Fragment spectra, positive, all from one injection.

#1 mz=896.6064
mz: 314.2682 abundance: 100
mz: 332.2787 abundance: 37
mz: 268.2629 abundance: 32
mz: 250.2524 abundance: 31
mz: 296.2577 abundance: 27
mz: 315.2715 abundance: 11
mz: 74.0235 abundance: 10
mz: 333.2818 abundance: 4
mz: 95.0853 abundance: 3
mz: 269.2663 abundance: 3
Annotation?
No annotation. Observed at 4.9 min.

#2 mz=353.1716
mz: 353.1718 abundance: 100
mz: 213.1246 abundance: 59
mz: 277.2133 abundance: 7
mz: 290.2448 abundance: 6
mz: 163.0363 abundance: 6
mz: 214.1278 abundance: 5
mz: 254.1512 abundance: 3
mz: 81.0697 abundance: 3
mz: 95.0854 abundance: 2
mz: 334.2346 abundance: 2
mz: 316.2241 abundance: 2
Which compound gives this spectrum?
C20H26NaO4+; most likely C20H26O4 as [M+Na]+. No structure assigned. Observed at 5.0 min.
Peak formulas, by exact mass: 81.0697: C6H9+; 163.0363: C7H8NaO3+ (loss of C13H18O); 213.1246: C13H18NaO+ (loss of C7H8O3); 353.1718: precursor

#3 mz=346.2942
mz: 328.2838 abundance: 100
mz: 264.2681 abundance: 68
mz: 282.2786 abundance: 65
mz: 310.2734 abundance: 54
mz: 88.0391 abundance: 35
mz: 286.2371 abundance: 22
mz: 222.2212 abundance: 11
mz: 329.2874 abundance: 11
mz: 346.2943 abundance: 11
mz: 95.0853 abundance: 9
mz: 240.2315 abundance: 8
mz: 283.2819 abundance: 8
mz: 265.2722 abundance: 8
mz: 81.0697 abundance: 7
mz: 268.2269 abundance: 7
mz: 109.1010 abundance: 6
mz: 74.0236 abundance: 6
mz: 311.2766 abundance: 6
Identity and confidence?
C19H40NO4+; most likely C19H39NO4 as [M+H]+. No structure assigned. Observed at 5.0 min.
Peak formulas, by exact mass: 74.0236: C2H4NO2+; 81.0697: C6H9+; 88.0391: C3H6NO2+; 95.0853: C7H11+; 109.1010: C8H13+; 240.2315: C15H30NO+ (loss of C4H10O3); 264.2681: C18H34N+ (loss of CH6O4); 268.2269: C16H30NO2+ (loss of C3H10O2); 282.2786: C18H36NO+ (loss of CH2O2 + H2O); 286.2371: C16H32NO3+ (loss of C3H8O); 310.2734: C19H36NO2+ (loss of 2 H2O); 328.2838: C19H38NO3+ (loss of H2O); 346.2943: precursor

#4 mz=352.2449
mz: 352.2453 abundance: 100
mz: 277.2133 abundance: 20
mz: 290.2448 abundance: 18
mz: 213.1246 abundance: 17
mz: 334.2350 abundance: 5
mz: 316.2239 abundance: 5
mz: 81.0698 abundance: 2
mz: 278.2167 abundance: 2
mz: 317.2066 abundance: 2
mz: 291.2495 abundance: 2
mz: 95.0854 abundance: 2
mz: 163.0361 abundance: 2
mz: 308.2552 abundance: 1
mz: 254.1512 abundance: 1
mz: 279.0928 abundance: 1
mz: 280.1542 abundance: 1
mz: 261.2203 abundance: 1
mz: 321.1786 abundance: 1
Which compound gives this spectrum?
C18H35NNaO4+; most likely C18H35NO4 as [M+Na]+. No structure assigned. Observed at 5.0 min.
Peak formulas, by exact mass: 81.0698: C6H9+; 95.0854: C7H11+; 261.2203: C18H29O+ (loss of H6NNaO3); 277.2133: C16H30NaO2+ (loss of C2H5NO2); 290.2448: C17H33NNaO+ (loss of CH2O3); 308.2552: C17H35NNaO2+ (loss of CO2); 334.2350: C18H33NNaO3+ (loss of H2O); 352.2453: precursor

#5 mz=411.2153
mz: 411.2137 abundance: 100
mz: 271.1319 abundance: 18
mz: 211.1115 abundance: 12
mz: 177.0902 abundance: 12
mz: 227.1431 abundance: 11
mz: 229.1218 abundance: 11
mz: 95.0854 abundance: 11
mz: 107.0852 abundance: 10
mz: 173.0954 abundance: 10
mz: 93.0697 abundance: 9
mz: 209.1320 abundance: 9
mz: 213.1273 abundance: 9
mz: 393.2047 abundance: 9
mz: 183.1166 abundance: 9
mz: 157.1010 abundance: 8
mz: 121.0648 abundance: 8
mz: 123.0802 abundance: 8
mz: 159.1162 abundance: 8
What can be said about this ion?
Ion formula C25H31O5+; adduct and structure open. Observed at 5.0 min.
Peak formulas, by exact mass: 93.0697: C7H9+; 95.0854: C7H11+; 107.0852: C8H11+; 121.0648: C8H9O+; 123.0802: C8H11O+; 157.1010: C12H13+; 159.1162: C12H15+; 173.0954: C12H13O+; 177.0902: C11H13O2+; 183.1166: C14H15+; 209.1320: C16H17+; 211.1115: C15H15O+; 213.1273: C15H17O+ (loss of C10H14O4); 227.1431: C16H19O+ (loss of C9H12O4); 229.1218: C15H17O2+ (loss of C10H14O3); 271.1319: C17H19O3+ (loss of C8H12O2); 393.2047: C25H29O4+ (loss of H2O); 411.2137: precursor

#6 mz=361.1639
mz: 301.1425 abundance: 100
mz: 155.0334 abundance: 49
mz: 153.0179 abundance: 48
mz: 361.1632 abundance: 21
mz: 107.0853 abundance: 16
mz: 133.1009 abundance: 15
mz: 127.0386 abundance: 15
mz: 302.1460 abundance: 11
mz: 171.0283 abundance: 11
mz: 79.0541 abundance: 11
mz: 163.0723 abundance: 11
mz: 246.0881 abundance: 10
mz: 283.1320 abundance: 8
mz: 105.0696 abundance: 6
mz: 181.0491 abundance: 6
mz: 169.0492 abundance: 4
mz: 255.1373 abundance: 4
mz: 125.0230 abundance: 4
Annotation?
C20H25O6+; most likely C20H24O6 as [M+H]+. No structure assigned. Observed at 5.0 min.
Peak formulas, by exact mass: 79.0541: C6H7+; 105.0696: C8H9+; 107.0853: C8H11+; 127.0386: C6H7O3+; 133.1009: C10H13+; 153.0179: C7H5O4+; 155.0334: C7H7O4+; 169.0492: C8H9O4+ (loss of C12H16O2); 171.0283: C7H7O5+ (loss of C13H18O); 181.0491: C9H9O4+ (loss of C11H16O2); 246.0881: C14H14O4+•; 255.1373: C17H19O2+ (loss of C3H6O4); 283.1320: C18H19O3+ (loss of C2H6O3); 301.1425: C18H21O4+ (loss of C2H4O2); 361.1632: precursor

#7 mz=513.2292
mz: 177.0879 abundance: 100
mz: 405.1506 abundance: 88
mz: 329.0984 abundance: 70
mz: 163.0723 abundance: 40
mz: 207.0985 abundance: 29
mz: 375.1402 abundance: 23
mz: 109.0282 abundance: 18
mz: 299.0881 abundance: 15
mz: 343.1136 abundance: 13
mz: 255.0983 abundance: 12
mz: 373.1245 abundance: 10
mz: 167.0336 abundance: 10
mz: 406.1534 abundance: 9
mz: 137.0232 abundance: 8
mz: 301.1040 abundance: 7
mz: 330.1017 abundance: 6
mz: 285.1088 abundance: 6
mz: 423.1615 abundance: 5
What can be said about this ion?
Unassigned. Observed at 5.1 min.

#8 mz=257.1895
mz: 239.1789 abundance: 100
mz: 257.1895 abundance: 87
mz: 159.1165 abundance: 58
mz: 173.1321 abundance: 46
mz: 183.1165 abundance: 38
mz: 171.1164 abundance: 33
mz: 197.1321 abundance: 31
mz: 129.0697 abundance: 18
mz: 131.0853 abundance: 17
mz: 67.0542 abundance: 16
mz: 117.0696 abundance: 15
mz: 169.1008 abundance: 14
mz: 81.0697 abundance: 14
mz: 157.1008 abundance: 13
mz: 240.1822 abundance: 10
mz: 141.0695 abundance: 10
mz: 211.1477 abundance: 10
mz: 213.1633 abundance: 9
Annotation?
Ion formula C18H25O+; adduct and structure open. Observed at 5.1 min.
Peak formulas, by exact mass: 67.0542: C5H7+ (loss of C13H18O); 81.0697: C6H9+ (loss of C12H16O); 117.0696: C9H9+ (loss of C9H16O); 129.0697: C10H9+ (loss of C8H16O); 131.0853: C10H11+ (loss of C8H14O); 141.0695: C11H9+ (loss of C7H16O); 157.1008: C12H13+ (loss of C6H12O); 159.1165: C12H15+ (loss of C6H10O); 169.1008: C13H13+ (loss of C5H12O); 171.1164: C13H15+ (loss of C5H10O); 173.1321: C13H17+ (loss of C5H8O); 183.1165: C14H15+ (loss of C4H10O); 197.1321: C15H17+ (loss of C3H8O); 211.1477: C16H19+ (loss of C2H6O); 213.1633: C16H21+ (loss of C2H4O); 239.1789: C18H23+ (loss of H2O); 257.1895: precursor

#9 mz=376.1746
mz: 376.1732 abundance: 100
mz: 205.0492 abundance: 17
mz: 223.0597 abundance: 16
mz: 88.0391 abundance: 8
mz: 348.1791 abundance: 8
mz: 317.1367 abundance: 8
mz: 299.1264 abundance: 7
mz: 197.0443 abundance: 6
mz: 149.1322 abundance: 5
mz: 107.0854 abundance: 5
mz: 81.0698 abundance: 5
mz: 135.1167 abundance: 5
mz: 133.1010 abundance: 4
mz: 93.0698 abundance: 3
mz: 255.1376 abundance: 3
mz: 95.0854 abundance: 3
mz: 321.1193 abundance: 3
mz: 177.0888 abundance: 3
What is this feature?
C20H26NO6+; most likely C20H25NO6 as [M+H]+. No structure assigned. Observed at 5.1 min.
Peak formulas, by exact mass: 81.0698: C6H9+; 88.0391: C3H6NO2+; 93.0698: C7H9+; 95.0854: C7H11+; 107.0854: C8H11+; 133.1010: C10H13+; 135.1167: C10H15+; 149.1322: C11H17+; 197.0443: C9H9O5+ (loss of C11H17NO); 205.0492: C11H9O4+ (loss of C9H17NO2); 223.0597: C11H11O5+ (loss of C9H15NO); 255.1376: C17H19O2+ (loss of C3H7NO4); 299.1264: C18H19O4+ (loss of C2H7NO2); 317.1367: C18H21O5+ (loss of C2H5NO); 321.1193: C16H19NO6+•; 348.1791: C19H26NO5+ (loss of CO); 376.1732: precursor

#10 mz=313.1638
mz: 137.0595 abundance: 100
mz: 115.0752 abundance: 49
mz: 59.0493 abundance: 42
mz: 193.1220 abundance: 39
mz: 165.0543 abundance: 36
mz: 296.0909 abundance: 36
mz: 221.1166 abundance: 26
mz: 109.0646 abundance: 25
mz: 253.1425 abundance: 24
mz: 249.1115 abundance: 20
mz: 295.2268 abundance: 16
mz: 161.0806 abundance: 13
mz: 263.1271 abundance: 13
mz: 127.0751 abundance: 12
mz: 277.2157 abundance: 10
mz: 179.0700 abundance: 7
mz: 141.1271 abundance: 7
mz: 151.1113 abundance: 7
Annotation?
C16H25O6+; most likely C16H24O6 as [M+H]+. No structure assigned. Observed at 5.1 min.
Chance of each structure for C16H24O6 [M+H]+: Murranofuran A, CCC(C)(C(=O)OC)C(=O)C1=COC(OC)C1C(C)C(C)=O: 35%; none of these: 65%
Peak formulas, by exact mass: 59.0493: C3H7O+; 109.0646: C7H9O+; 115.0752: C6H11O2+ (loss of C10H14O4); 127.0751: C7H11O2+ (loss of C9H14O4); 137.0595: C8H9O2+ (loss of C8H16O4); 141.1271: C9H17O+ (loss of C7H8O5); 151.1113: C10H15O+ (loss of C6H10O5); 161.0806: C7H13O4+ (loss of C9H12O2); 165.0543: C9H9O3+ (loss of C7H16O3); 179.0700: C10H11O3+ (loss of C6H14O3); 193.1220: C12H17O2+ (loss of C4H8O4); 221.1166: C13H17O3+ (loss of C3H8O3); 249.1115: C14H17O4+ (loss of C2H8O2); 253.1425: C14H21O4+ (loss of C2H4O2); 263.1271: C15H19O4+ (loss of CH6O2)

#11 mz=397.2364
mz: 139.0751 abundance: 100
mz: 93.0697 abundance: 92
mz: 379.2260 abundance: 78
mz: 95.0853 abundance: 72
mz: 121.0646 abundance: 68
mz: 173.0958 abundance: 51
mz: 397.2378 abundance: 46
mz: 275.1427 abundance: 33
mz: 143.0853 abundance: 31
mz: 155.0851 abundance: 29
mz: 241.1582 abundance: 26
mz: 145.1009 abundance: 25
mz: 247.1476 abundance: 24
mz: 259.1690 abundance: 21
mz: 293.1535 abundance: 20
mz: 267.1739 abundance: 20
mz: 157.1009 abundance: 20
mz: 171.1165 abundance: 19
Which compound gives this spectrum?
Ion formula C25H33O4+; adduct and structure open. Observed at 5.1 min.
Peak formulas, by exact mass: 93.0697: C7H9+; 95.0853: C7H11+; 121.0646: C8H9O+; 139.0751: C8H11O2+; 143.0853: C11H11+; 145.1009: C11H13+; 155.0851: C12H11+; 157.1009: C12H13+; 171.1165: C13H15+; 173.0958: C12H13O+; 241.1582: C17H21O+ (loss of C8H12O3); 247.1476: C19H19+ (loss of C6H14O4); 259.1690: C17H23O2+ (loss of C8H10O2); 267.1739: C19H23O+ (loss of C6H10O3); 293.1535: C20H21O2+ (loss of C5H12O2); 379.2260: C25H31O3+ (loss of H2O); 397.2378: precursor

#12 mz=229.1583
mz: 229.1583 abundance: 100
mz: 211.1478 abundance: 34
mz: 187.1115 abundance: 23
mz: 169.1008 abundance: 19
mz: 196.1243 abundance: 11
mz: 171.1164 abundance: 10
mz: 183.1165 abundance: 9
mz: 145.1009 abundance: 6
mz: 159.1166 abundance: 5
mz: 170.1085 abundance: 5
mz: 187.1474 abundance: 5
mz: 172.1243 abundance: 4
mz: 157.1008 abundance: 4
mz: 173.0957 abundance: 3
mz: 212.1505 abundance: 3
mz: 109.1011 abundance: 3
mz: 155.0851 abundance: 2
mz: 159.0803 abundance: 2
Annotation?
Ion formula C16H21O+; adduct and structure open. Observed at 5.1 min.
Peak formulas, by exact mass: 109.1011: C8H13+ (loss of C8H8O); 145.1009: C11H13+ (loss of C5H8O); 155.0851: C12H11+ (loss of C4H10O); 157.1008: C12H13+ (loss of C4H8O); 159.0803: C11H11O+ (loss of C5H10); 159.1166: C12H15+ (loss of C4H6O); 169.1008: C13H13+ (loss of C3H8O); 170.1085: C13H14+•; 171.1164: C13H15+ (loss of C3H6O); 172.1243: C13H16+•; 173.0957: C12H13O+ (loss of C4H8); 183.1165: C14H15+ (loss of C2H6O); 187.1115: C13H15O+ (loss of C3H6); 187.1474: C14H19+ (loss of C2H2O); 196.1243: C15H16+•; 211.1478: C16H19+ (loss of H2O); 229.1583: precursor

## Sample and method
Species: Alternaria
Acquired on: Q Exactive
Method: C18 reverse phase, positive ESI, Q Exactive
Extract: ethyl acetate
Material: fungal culture extract
Time: 3 weeks
Data set: Chemical and Genetic Fungal Diversity
